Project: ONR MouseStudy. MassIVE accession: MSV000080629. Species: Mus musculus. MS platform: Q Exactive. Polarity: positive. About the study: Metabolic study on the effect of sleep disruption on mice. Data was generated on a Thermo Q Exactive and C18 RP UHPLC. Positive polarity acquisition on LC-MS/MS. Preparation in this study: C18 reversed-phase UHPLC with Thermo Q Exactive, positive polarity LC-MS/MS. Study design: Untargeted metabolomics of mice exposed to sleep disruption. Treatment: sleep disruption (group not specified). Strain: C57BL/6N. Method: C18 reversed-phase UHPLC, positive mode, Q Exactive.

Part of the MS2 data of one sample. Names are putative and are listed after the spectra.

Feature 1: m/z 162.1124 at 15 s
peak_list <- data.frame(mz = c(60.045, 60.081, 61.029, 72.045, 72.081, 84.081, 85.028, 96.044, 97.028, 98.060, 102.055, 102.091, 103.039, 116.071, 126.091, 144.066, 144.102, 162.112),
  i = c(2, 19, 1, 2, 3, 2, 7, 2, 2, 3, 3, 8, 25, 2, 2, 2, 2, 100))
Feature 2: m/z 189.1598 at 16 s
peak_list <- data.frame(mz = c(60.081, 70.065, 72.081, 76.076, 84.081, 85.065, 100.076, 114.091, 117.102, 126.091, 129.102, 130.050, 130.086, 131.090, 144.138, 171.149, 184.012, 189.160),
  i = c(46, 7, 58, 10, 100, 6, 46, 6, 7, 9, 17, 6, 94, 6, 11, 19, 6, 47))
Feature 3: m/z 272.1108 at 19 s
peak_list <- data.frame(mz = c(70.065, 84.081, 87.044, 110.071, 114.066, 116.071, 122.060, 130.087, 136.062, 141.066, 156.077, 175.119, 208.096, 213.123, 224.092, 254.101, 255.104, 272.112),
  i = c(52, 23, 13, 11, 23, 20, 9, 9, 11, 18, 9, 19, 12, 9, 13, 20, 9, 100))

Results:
1 (162.1124): Composition C7H16NO3+; not identified further.
Peak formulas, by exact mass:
60.045: C2H6NO+
60.081: C3H10N+
61.029: C2H5O2+
72.045: C3H6NO+ loss of C4H10O2
72.081: C4H10N+ loss of C3H6O3
84.081: C5H10N+ loss of C2H6O3
85.028: C4H5O2+ loss of C3H11NO
96.044: C5H6NO+ loss of C2H10O2
98.060: C5H8NO+ loss of C2H8O2
102.055: C4H8NO2+ loss of C3H8O
102.091: C5H12NO+ loss of C2H4O2
103.039: C4H7O3+ loss of C3H9N
116.071: C5H10NO2+ loss of C2H6O
126.091: C7H12NO+ loss of 2 H2O
144.102: C7H14NO2+ loss of H2O
162.112: precursor
2 (189.1598): Composition C9H21N2O2+; not identified further.
Peak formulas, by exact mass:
60.081: C3H10N+
70.065: C4H8N+
72.081: C4H10N+
76.076: C3H10NO+
84.081: C5H10N+
85.065: C5H9O+
100.076: C5H10NO+ loss of C4H11NO
114.091: C6H12NO+ loss of C3H9NO
117.102: C5H13N2O+ loss of C4H8O
126.091: C7H12NO+ loss of C2H9NO
129.102: C6H13N2O+ loss of C3H8O
130.086: C6H12NO2+ loss of C3H9N
144.138: C8H18NO+ loss of CH3NO
171.149: C9H19N2O+ loss of H2O
189.160: precursor
3 (272.1108): Composition C10H19NNaO6+; not identified further. This ion alone may not settle the call.
Peak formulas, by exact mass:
70.065: C4H8N+
84.081: C5H10N+
87.044: C4H7O2+
116.071: C5H10NO2+
122.060: C7H8NO+
130.087: C6H12NO2+
254.101: C10H17NNaO5+ loss of H2O
272.112: precursor
